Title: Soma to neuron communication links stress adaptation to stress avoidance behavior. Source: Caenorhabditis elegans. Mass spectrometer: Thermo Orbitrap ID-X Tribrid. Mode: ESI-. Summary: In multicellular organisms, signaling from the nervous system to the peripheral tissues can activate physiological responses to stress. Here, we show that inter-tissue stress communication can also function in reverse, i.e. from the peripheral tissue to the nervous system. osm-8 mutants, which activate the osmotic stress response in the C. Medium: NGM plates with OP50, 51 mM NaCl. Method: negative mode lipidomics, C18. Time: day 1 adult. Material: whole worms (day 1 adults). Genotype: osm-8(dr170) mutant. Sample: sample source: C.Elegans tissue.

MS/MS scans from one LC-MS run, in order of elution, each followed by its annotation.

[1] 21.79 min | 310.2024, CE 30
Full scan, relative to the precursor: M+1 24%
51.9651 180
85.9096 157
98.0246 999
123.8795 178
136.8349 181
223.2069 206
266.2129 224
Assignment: Ion C17H28NO4-, likely [M-H]- of C17H29NO4; structure open.
Assigned peaks: 98.0246: C4H4NO2- | 223.2069: C15H27O- (C2HNO3 lost) | 266.2129: C16H28NO2- (CO2 lost)

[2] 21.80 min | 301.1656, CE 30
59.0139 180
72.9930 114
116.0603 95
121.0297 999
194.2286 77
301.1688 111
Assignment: Ion formula C15H25O6-; adduct and structure open.
Assigned peaks: 59.0139: C2H3O2- | 72.9930: C2HO3- | 121.0297: C7H5O2- | 301.1688: C15H25O6- precursor

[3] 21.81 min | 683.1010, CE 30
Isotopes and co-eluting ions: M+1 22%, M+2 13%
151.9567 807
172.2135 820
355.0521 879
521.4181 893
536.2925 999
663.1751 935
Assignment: No confident match or formula.

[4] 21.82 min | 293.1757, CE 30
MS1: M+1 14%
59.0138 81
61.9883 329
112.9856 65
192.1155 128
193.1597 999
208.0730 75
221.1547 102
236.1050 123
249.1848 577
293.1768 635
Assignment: Ion formula C17H25O4-; adduct and structure open.
Assigned peaks: 59.0138: C2H3O2- | 192.1155: C12H16O2-• | 193.1597: C13H21O- | 221.1547: C14H21O2- (C3H4O2 lost) | 236.1050: C13H16O4-• | 293.1768: C17H25O4- precursor

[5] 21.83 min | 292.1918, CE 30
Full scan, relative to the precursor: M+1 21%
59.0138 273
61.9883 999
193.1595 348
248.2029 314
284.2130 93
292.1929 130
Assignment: Ion formula C17H26NO3-; adduct and structure open. Another ion of the same compound would help confirm this.
Assigned peaks: 59.0138: C2H3O2- | 193.1595: C13H21O- (C4H5NO2 lost) | 248.2029: C16H26NO- (CO2 lost) | 292.1929: C17H26NO3- precursor

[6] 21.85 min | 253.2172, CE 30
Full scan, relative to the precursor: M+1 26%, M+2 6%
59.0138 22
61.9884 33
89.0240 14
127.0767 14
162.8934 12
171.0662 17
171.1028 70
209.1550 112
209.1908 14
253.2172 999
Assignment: Ion formula C16H29O2-; adduct and structure open.
Assigned peaks: 59.0138: C2H3O2- | 127.0767: C7H11O2- | 209.1550: C13H21O2- (C3H8 lost) | 209.1908: C14H25O- (C2H4O lost) | 253.2172: C16H29O2- precursor

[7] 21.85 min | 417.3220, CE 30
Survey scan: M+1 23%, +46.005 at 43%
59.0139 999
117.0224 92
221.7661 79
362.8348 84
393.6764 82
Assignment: Ion formula C23H45O6-; adduct and structure open.
Assigned peaks: 59.0139: C2H3O2-

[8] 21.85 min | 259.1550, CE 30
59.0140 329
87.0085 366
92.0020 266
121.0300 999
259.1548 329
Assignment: Ion formula C13H23O5-; adduct and structure open.
Assigned peaks: 59.0140: C2H3O2- | 87.0085: C3H3O3- | 121.0300: C7H5O2- | 259.1548: C13H23O5- precursor

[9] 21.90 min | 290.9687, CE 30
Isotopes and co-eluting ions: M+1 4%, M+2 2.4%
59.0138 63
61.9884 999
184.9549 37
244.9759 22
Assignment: Unassigned.

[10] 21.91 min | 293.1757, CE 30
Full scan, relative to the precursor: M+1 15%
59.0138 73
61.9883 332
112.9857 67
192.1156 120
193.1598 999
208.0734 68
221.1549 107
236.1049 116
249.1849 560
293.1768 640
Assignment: Ion formula C17H25O4-; adduct and structure open.
Assigned peaks: 59.0138: C2H3O2- | 192.1156: C12H16O2-• | 193.1598: C13H21O- | 221.1549: C14H21O2- (C3H4O2 lost) | 236.1049: C13H16O4-• | 293.1768: C17H25O4- precursor

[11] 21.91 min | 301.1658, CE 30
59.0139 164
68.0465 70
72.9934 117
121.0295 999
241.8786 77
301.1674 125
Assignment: Ion formula C15H25O6-; adduct and structure open.
Assigned peaks: 59.0139: C2H3O2- | 72.9934: C2HO3- | 121.0295: C7H5O2- | 301.1674: C15H25O6- precursor

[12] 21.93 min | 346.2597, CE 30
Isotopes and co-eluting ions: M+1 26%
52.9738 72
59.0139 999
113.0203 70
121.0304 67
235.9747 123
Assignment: Ion formula C18H36NO5-; adduct and structure open.
Assigned peaks: 59.0139: C2H3O2- | 121.0304: C7H5O2-

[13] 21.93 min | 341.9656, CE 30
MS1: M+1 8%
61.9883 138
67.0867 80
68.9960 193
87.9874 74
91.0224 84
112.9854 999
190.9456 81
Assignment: Unknown.

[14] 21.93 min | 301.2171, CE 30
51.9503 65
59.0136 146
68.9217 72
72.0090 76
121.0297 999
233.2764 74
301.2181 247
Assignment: Ion formula C20H29O2-; adduct and structure open.
Assigned peaks: 59.0136: C2H3O2- | 121.0297: C7H5O2- | 301.2181: C20H29O2- precursor

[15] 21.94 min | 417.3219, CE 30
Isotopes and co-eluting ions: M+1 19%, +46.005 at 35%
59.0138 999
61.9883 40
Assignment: Ion formula C23H45O6-; adduct and structure open.
Assigned peaks: 59.0138: C2H3O2-

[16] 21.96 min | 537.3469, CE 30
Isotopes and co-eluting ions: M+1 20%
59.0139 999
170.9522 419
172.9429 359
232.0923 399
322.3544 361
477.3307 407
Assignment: Not annotated.

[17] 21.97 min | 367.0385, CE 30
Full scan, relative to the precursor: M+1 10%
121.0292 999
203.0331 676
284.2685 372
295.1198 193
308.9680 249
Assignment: Not annotated.

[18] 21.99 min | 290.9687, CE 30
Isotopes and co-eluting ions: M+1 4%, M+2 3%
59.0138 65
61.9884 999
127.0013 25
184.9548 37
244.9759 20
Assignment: No annotation.

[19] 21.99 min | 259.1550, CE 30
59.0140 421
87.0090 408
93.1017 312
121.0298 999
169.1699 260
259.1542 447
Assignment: Ion formula C13H23O5-; adduct and structure open.
Assigned peaks: 59.0140: C2H3O2- | 87.0090: C3H3O3- | 121.0298: C7H5O2- | 259.1542: C13H23O5- precursor

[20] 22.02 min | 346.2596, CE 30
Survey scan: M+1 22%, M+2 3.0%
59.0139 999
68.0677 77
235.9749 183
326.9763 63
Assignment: Ion formula C18H36NO5-; adduct and structure open.
Assigned peaks: 59.0139: C2H3O2-

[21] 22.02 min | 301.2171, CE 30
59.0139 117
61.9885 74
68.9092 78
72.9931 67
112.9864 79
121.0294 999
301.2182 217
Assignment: Ion C20H29O2-, likely [M-H]- of C20H30O2; structure open.
Assigned peaks: 59.0139: C2H3O2- | 121.0294: C7H5O2- | 301.2182: C20H29O2- precursor

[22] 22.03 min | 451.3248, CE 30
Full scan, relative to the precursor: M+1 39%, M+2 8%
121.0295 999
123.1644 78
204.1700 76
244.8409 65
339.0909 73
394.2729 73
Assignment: Unknown.

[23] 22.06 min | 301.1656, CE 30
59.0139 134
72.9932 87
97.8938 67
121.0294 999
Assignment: Ion formula C15H25O6-; adduct and structure open.
Assigned peaks: 59.0139: C2H3O2- | 72.9932: C2HO3- | 121.0294: C7H5O2-

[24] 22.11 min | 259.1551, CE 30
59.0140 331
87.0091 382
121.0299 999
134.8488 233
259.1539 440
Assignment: Ion formula C13H23O5-; adduct and structure open.
Assigned peaks: 59.0140: C2H3O2- | 87.0091: C3H3O3- | 121.0299: C7H5O2- | 259.1539: C13H23O5- precursor

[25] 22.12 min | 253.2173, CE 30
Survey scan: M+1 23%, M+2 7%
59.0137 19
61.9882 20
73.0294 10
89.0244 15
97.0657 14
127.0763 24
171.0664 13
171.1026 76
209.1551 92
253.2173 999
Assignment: Ion formula C16H29O2-; adduct and structure open.
Assigned peaks: 59.0137: C2H3O2- | 73.0294: C3H5O2- | 97.0657: C6H9O- | 127.0763: C7H11O2- | 209.1551: C13H21O2- (C3H8 lost) | 253.2173: C16H29O2- precursor

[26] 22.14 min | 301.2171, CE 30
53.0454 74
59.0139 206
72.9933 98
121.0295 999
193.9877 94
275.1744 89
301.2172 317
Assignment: Ion C20H29O2-, likely [M-H]- of C20H30O2; structure open.
Assigned peaks: 59.0139: C2H3O2- | 121.0295: C7H5O2- | 301.2172: C20H29O2- precursor

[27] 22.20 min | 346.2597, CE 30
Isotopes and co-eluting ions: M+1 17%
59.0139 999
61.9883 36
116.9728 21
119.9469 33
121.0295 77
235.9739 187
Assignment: Ion formula C18H36NO5-; adduct and structure open.
Assigned peaks: 59.0139: C2H3O2- | 121.0295: C7H5O2-
Candidates for C16H33NO3 [M+CH3COO]-, with the chance of each: Lauryl diethanolamide, CCCCCCCCCCCC(=O)N(CCO)CCO 0.28 | N-[2-(2-hydroxyethoxy)ethyl]dodecanamide, CCCCCCCCCCCC(=O)NCCOCCO 0.04 | other 0.68

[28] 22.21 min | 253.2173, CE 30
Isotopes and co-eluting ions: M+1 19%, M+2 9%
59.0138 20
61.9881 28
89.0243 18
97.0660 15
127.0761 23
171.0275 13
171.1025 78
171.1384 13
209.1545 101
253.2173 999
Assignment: Ion formula C16H29O2-; adduct and structure open. Class: Fatty Acyls.
Assigned peaks: 59.0138: C2H3O2- | 97.0660: C6H9O- | 127.0761: C7H11O2- | 171.1384: C10H19O2- (C6H10 lost) | 209.1545: C13H21O2- (C3H8 lost) | 253.2173: C16H29O2- precursor

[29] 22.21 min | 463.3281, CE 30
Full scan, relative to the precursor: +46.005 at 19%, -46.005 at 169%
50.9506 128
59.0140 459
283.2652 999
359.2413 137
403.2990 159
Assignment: Ion formula C24H47O8-; adduct and structure open. Another ion of the same compound would help confirm this.
Assigned peaks: 59.0140: C2H3O2- | 283.2652: C18H35O2-

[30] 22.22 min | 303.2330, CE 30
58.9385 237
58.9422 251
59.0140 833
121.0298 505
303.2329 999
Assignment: Ion formula C20H31O2-; adduct and structure open.
Assigned peaks: 59.0140: C2H3O2- | 121.0298: C7H5O2- | 303.2329: C20H31O2- precursor

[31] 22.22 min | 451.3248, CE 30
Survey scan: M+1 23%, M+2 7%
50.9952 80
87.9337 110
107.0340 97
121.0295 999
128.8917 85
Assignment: Not annotated.

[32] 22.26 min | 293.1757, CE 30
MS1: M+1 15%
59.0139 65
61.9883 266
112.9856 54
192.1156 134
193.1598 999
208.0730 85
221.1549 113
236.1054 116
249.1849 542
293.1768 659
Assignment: Ion formula C17H25O4-; adduct and structure open.
Assigned peaks: 59.0139: C2H3O2- | 192.1156: C12H16O2-• | 193.1598: C13H21O- | 221.1549: C14H21O2- (C3H4O2 lost) | 236.1054: C13H16O4-• | 293.1768: C17H25O4- precursor

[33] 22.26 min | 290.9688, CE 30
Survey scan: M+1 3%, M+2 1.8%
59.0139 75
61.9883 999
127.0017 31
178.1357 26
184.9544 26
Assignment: Unassigned.

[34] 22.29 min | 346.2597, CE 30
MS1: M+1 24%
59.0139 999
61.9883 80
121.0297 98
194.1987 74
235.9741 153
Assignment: Ion formula C18H36NO5-; adduct and structure open.
Assigned peaks: 59.0139: C2H3O2- | 121.0297: C7H5O2-
Candidates for C16H33NO3 [M+CH3COO]-, with the chance of each: Lauryl diethanolamide, CCCCCCCCCCCC(=O)N(CCO)CCO 0.28 | N-[2-(2-hydroxyethoxy)ethyl]dodecanamide, CCCCCCCCCCCC(=O)NCCOCCO 0.04 | other 0.68

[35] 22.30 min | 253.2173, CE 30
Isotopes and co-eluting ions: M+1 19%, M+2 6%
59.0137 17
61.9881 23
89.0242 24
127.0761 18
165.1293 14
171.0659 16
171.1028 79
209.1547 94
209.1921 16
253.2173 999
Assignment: Ion formula C16H29O2-; adduct and structure open.
Assigned peaks: 59.0137: C2H3O2- | 127.0761: C7H11O2- | 165.1293: C11H17O- (C5H12O lost) | 209.1547: C13H21O2- (C3H8 lost) | 209.1921: C14H25O- (C2H4O lost) | 253.2173: C16H29O2- precursor

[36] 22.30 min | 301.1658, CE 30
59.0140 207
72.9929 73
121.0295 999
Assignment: Ion formula C15H25O6-; adduct and structure open.
Assigned peaks: 59.0140: C2H3O2- | 72.9929: C2HO3- | 121.0295: C7H5O2-

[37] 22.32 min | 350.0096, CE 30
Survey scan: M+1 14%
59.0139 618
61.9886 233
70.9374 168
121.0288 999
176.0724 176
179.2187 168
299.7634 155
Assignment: No annotation.

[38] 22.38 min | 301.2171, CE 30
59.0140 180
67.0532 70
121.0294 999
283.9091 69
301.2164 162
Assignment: Ion formula C20H29O2-; adduct and structure open.
Assigned peaks: 59.0140: C2H3O2- | 121.0294: C7H5O2- | 301.2164: C20H29O2- precursor
